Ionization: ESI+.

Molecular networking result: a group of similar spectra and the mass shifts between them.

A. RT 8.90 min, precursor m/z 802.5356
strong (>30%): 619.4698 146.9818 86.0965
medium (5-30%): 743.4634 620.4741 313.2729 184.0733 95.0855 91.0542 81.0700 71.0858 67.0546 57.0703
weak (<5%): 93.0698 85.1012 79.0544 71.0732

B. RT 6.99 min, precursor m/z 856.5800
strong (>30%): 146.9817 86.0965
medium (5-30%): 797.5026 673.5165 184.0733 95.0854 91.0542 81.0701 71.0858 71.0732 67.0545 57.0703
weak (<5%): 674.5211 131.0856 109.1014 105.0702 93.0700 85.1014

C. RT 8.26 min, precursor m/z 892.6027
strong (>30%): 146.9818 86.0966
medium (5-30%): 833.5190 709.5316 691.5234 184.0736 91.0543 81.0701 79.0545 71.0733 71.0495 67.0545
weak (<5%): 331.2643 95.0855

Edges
B - A: 54.0444 (+C4H6)
C - B: 36.0227 (+H4O2)

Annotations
B: Lipid PC 40:6 (C48H84NO8P, [M+Na]+); chains and positions are not fixed.
A: C44H78NNaO8P+; most likely C44H78NO8P as [M+Na]+. No structure assigned. Class: Glycerophospholipids.
C: Tentative composition C48H88NNaO10P+. Another ion of the same compound would help confirm this.
